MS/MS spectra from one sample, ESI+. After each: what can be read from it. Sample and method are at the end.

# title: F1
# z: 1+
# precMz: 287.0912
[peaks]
119.0493 | 6 <C8H7O+>
123.0442 | 3
147.0440 | 68 <C9H7O2+>
167.0338 | 94 <C8H7O4+>
168.0374 | 3
185.0444 | 12 <C8H9O5+>
241.0858 | 5 <C15H13O3+ loss of CH2O2>
269.0807 | 3
269.1352 | 6
287.0911 | 100 <C16H15O5+ precursor>
Composition C16H15O5+; not identified further. Class: Flavonoids. (p = 1.00). RT 3.3 min.

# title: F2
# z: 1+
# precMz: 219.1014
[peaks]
79.0546 | 2 <C6H7+>
91.0546 | 5 <C7H7+>
93.0704 | 2 <C7H9+>
105.0704 | 4 <C8H9+>
117.0696 | 4 <C9H9+>
119.0859 | 3 <C9H11+>
122.8731 | 2
129.0708 | 3 <C10H9+ loss of C3H6O3>
131.0488 | 2 <C9H7O+ loss of C4H8O2>
131.0856 | 4 <C10H11+ loss of C3H4O3>
145.0649 | 3 <C10H9O+ loss of C3H6O2>
145.1009 | 5 <C11H13+ loss of C2H2O3>
147.0798 | 2
155.0861 | 2 <C12H11+ loss of CH2O2 + H2O>
159.0809 | 3 <C11H11O+ loss of C2H4O2>
159.1167 | 6
173.0965 | 7 <C12H13O+ loss of CH2O2>
173.1323 | 5
174.0673 | 5 <C11H10O2+•>
175.0753 | 21 <C11H11O2+ loss of C2H4O>
176.0789 | 2
177.0893 | 2
189.0908 | 2 <C12H13O2+ loss of CH2O>
191.1070 | 3 <C12H15O2+ loss of CO>
200.0792 | 7
201.0923 | 3 <C13H13O2+ loss of H2O>
201.1276 | 4
219.1014 | 100 <C13H15O3+ precursor>
Composition C13H15O3+; not identified further. (p = 0.99). RT 3.3 min.

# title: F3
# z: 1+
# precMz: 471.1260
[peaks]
85.0288 | 1 <C4H5O2+>
185.0420 | 20 <C6H10NaO5+>
189.0156 | 4 <C8H6NaO4+>
207.0267 | 3 <C8H8NaO5+>
309.0732 | 21 <C16H14NaO5+>
310.0771 | 1
351.0685 | 21 <C14H16NaO9+>
352.0713 | 1
369.0788 | 2
471.1259 | 100 <C22H24NaO10+ precursor>
Ion C22H24NaO10+, likely [M+Na]+ of C22H24O10; structure open. (p = 1.00). RT 3.3 min.
Chance of each structure for C22H24O10 [M+Na]+: Sakuranin, COc1cc2c(c(OC3OC(CO)C(O)C(O)C3O)c1)C(=O)CC(c1ccc(O)cc1)O2, p=51% | COc1cc(OC2OC(CO)C(O)C(O)C2O)cc(O)c1C(=O)C=Cc1ccc(O)cc1, p=4% | Puddumin A, COc1cc(OC2OC(CO)C(O)C(O)C2O)cc2c1C(=O)CC(c1ccc(O)cc1)O2, p=4% | COc1cc(O)c(C(=O)C=Cc2ccc(O)cc2)c(OC2OC(CO)C(O)C(O)C2O)c1, p=4% | none of these, p=37%

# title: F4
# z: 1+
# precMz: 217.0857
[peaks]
55.0186 | 8 <C3H3O+>
56.9656 | 9
128.0621 | 8
129.0702 | 11 <C10H9+ loss of C3H4O3>
143.0854 | 10 <C11H11+ loss of C2H2O3>
156.0571 | 5
157.0645 | 16 <C11H9O+ loss of C2H4O2>
157.1007 | 5
159.0203 | 3
159.1165 | 4
161.0958 | 5 <C11H13O+ loss of C2O2>
164.0113 | 4
171.0802 | 10 <C12H11O+ loss of CH2O2>
171.1163 | 7
173.0177 | 27
174.0688 | 4
175.0748 | 5
182.0230 | 52
183.0256 | 4
184.0524 | 4
185.0603 | 4
187.0754 | 10 <C12H11O2+ loss of CH2O>
189.0910 | 13 <C12H13O2+ loss of CO>
189.1270 | 4
191.0283 | 6
199.0754 | 100 <C13H11O2+ loss of H2O>
200.0786 | 7
217.0865 | 46 <C13H13O3+ precursor>
Ion C13H13O3+, likely [M+H]+ of C13H12O3; structure open. (p = 0.92). RT 3.3 min.
Chance of each structure for C13H12O3 [M+H]+: Nepodin, CC(=O)c1c(C)cc2cccc(O)c2c1O, p=36% | 3-[4-hydroxy-3-[(E)-3-oxobut-1-enyl]phenyl]prop-2-enal, CC(=O)C=Cc1cc(C=CC=O)ccc1O, p=7% | Swerilactone O, CC(=O)C=Cc1cccc2c1CCOC2=O, p=5% | none of these, p=52%

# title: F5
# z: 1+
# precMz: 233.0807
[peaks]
81.0340 | 10 <C5H5O+>
117.0700 | 5 <C9H9+>
119.0856 | 5 <C9H11+>
129.0699 | 10 <C10H9+>
131.0854 | 5 <C10H11+>
137.0599 | 5 <C8H9O2+ loss of C5H4O2>
145.0644 | 11 <C10H9O+ loss of C3H4O3>
145.1010 | 5 <C11H13+ loss of C2O4>
147.1170 | 5
157.0648 | 8 <C11H9O+ loss of C2H4O3>
159.1175 | 7
173.0953 | 4
173.1325 | 6
174.0674 | 23 <C11H10O2+•>
175.0753 | 98 <C11H11O2+ loss of C2H2O2>
176.0788 | 5
177.0917 | 6 <C11H13O2+ loss of C2O2>
187.0752 | 37 <C12H11O2+ loss of CH2O2>
187.1116 | 6
189.0907 | 17 <C12H13O2+ loss of CO2>
191.1053 | 4
193.0172 | 7
201.0545 | 5 <C12H9O3+ loss of CH4O>
205.0860 | 4 <C12H13O3+ loss of CO>
211.0276 | 7
215.0699 | 14 <C13H11O3+ loss of H2O>
215.1065 | 7
233.0808 | 100 <C13H13O4+ precursor>
Ion C13H13O4+, likely [M+H]+ of C13H12O4; structure open. (p = 0.90). RT 3.3 min.

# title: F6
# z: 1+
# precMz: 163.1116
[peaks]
55.0187 | 3 <C3H3O+>
67.0550 | 7 <C5H7+ loss of C6H8O>
69.0706 | 2 <C5H9+ loss of C6H6O>
79.0548 | 13 <C6H7+ loss of C5H8O>
81.0341 | 1 <C5H5O+ loss of C6H10>
81.0705 | 8 <C6H9+ loss of C5H6O>
83.0496 | 2 <C5H7O+ loss of C6H8>
91.0547 | 6 <C7H7+ loss of C4H8O>
93.0704 | 18 <C7H9+ loss of C4H6O>
95.0496 | 7 <C6H7O+ loss of C5H8>
95.0859 | 1 <C7H11+ loss of C4H4O>
97.0651 | 2 <C6H9O+ loss of C5H6>
103.0546 | 2 <C8H7+ loss of C3H8O>
105.0703 | 3 <C8H9+ loss of C3H6O>
107.0495 | 5 <C7H7O+ loss of C4H8>
107.0859 | 13 <C8H11+ loss of C3H4O>
117.0702 | 5 <C9H9+ loss of C2H6O>
119.0857 | 12 <C9H11+ loss of C2H4O>
121.0649 | 4 <C8H9O+ loss of C3H6>
121.1013 | 9 <C9H13+ loss of C2H2O>
131.0493 | 5
135.0437 | 1
135.0805 | 3 <C9H11O+ loss of C2H4>
135.1169 | 19 <C10H15+ loss of CO>
136.1200 | 2
139.9824 | 1
145.1012 | 16 <C11H13+ loss of H2O>
163.1117 | 100 <C11H15O+ precursor>
Level 3: related to the [M+H-2H2O]+ ion of Dihydrojasmonic Acid, CCCCCC1C(=O)CCC1CC(=O)O, with -CH2 (-14.0157 Da). Ion formula C11H15O+. The formula is firmer than the structure. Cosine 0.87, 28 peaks. RT 3.3 min.

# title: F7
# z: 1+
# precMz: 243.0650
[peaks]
121.0286 | 4 <C7H5O2+>
149.0234 | 100 <C8H5O3+ loss of C6H6O>
150.0266 | 4
197.0596 | 5 <C13H9O2+ loss of CH2O2>
215.0702 | 95 <C13H11O3+ loss of CO>
216.0735 | 5
243.0651 | 42 <C14H11O4+ precursor>
Composition C14H11O4+; not identified further. (p = 1.00). RT 3.3 min.

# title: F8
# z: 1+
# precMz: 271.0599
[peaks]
91.0548 | 6 <C7H7+>
119.0494 | 8 <C8H7O+>
121.0285 | 4 <C7H5O2+>
141.0697 | 4
149.0233 | 100 <C8H5O3+>
150.0265 | 3
153.0181 | 5 <C7H5O4+>
153.0697 | 8 <C12H9+>
155.0852 | 6 <C12H11+>
165.0697 | 23 <C13H9+>
169.0648 | 4
181.0649 | 5 <C13H9O+ loss of C2H2O4>
183.0804 | 24 <C13H11O+ loss of C2O4>
193.0639 | 8
197.0597 | 4 <C13H9O2+ loss of C2H2O3>
211.0753 | 24
212.0804 | 3
215.0701 | 85 <C13H11O3+ loss of C2O2>
216.0737 | 6
221.0596 | 9
225.0909 | 3
228.0781 | 3
239.0700 | 5
242.0935 | 3
243.0650 | 36 <C14H11O4+ loss of CO>
244.0694 | 3
271.0603 | 14 <C15H11O5+ precursor>
Composition C15H11O5+; not identified further. (p = 1.00). RT 3.3 min.

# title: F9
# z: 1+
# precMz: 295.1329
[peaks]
81.0341 | 3
93.0704 | 4 <C7H9+>
95.0858 | 4
103.0546 | 8 <C8H7+>
105.0704 | 4 <C8H9+>
107.0495 | 6 <C7H7O+>
107.0855 | 3
121.0651 | 10 <C8H9O+>
131.0492 | 20 <C9H7O+>
133.0648 | 58 <C9H9O+>
135.0806 | 18 <C9H11O+>
137.0597 | 15 <C8H9O2+>
145.0647 | 15 <C10H9O+>
147.0806 | 9 <C10H11O+>
149.0594 | 4 <C9H9O2+>
151.0754 | 16 <C9H11O2+>
157.0648 | 4
163.0753 | 100 <C10H11O2+>
164.0787 | 6
175.0755 | 6 <C11H11O2+>
231.1372 | 4
235.1103 | 5
263.1058 | 8
263.1304 | 3
276.2055 | 3
277.1414 | 21
277.1694 | 3
Composition C19H19O3+; not identified further. (p = 0.99). RT 3.4 min.

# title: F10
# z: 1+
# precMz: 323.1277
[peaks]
97.0653 | 4
119.0857 | 4 <C9H11+>
123.0806 | 4
137.0595 | 3
139.0753 | 6 <C8H11O2+>
151.0752 | 6 <C9H11O2+>
165.0546 | 6 <C9H9O3+>
167.0699 | 4
201.0911 | 4 <C13H13O2+>
203.0854 | 18 <C16H11+>
231.0804 | 42 <C17H11O+ loss of C3H8O3>
232.0863 | 8
248.0830 | 11 <C17H12O2+•>
259.0749 | 27
259.1326 | 4
259.1702 | 5
260.0817 | 8
263.1061 | 60
264.1091 | 6
273.0926 | 5 <C19H13O2+ loss of CH6O2>
276.0776 | 13
287.1637 | 4
291.1013 | 100 <C19H15O3+ loss of CH4O>
292.1067 | 13
305.1158 | 3
305.1746 | 6
308.1032 | 3
323.1284 | 49 <C20H19O4+ precursor>
Composition C20H19O4+; not identified further. (p = 1.00). RT 3.4 min.

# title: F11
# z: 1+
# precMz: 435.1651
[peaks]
85.0530 | 4
99.1111 | 4
107.0494 | 20 <C7H7O+>
123.0443 | 5 <C7H7O2+>
133.0283 | 4 <C8H5O2+>
133.0639 | 5
145.0651 | 6 <C10H9O+>
147.0446 | 5 <C9H7O2+>
161.0593 | 6 <C10H9O2+>
167.0703 | 78 <C9H11O3+>
173.0598 | 8 <C11H9O2+>
181.0496 | 100 <C9H9O4+>
181.0856 | 7 <C10H13O3+>
189.0550 | 7 <C11H9O3+>
189.0918 | 9 <C12H13O2+>
201.0546 | 11 <C12H9O3+>
205.0860 | 10 <C12H13O3+>
207.1012 | 7 <C12H15O3+>
218.0573 | 9
221.0815 | 18 <C12H13O4+>
233.0807 | 91 <C13H13O4+>
234.0837 | 8
235.0952 | 6
251.0924 | 9 <C13H15O5+>
263.0911 | 13 <C14H15O5+>
273.0770 | 6 <C15H13O5+>
387.1441 | 7 <C21H23O7+ loss of CH4O2>
417.1531 | 38
Ion C22H27O9+, likely [M+H]+ of C22H26O9; structure open. (p = 0.97). RT 3.4 min.
Chance of each structure for C22H26O9 [M+H]+: Ciwujiatone, COc1cc(C(=O)C2COC(c3cc(OC)c(O)c(OC)c3)C2CO)cc(OC)c1O, p=45% | COc1cc(C2OCC3C2COC3(O)c2cc(OC)c(O)c(OC)c2)cc(OC)c1O (in silico), p=3% | none of these, p=52%

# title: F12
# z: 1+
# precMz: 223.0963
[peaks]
71.0862 | 84 <C5H11+>
79.0547 | 31 <C6H7+>
81.0705 | 36 <C6H9+>
91.0548 | 23 <C7H7+>
93.0704 | 36 <C7H9+>
99.0080 | 31 <C4H3O3+>
99.0808 | 100 <C6H11O+>
105.0702 | 26 <C8H9+>
107.0857 | 77 <C8H11+>
109.0653 | 27 <C7H9O+>
117.0699 | 26 <C9H9+>
121.0652 | 24 <C8H9O+>
131.0856 | 52 <C10H11+ loss of C2H4O4>
135.0803 | 26 <C9H11O+ loss of C3H4O3>
145.0648 | 25 <C10H9O+ loss of C2H6O3>
145.1014 | 28 <C11H13+ loss of CH2O4>
149.0967 | 30 <C10H13O+ loss of C2H2O3>
159.0805 | 89 <C11H11O+ loss of CH2O2 + H2O>
163.1114 | 22
163.1476 | 32
177.0912 | 32 <C11H13O2+ loss of CH2O2>
177.1268 | 35
187.0755 | 71 <C12H11O2+ loss of 2 H2O>
187.1484 | 20
205.0856 | 35 <C12H13O3+ loss of H2O>
205.1219 | 39
205.1586 | 51
223.0947 | 27 <C12H15O4+ precursor>
Ion C12H15O4+, likely [M+H]+ of C12H14O4; structure open. (p = 0.82). RT 3.5 min.

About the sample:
Acquired on: Q Exactive
Method: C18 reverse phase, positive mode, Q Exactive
Run type: blank
Data set: ONR Primary - Stool and Plasma
Keywords: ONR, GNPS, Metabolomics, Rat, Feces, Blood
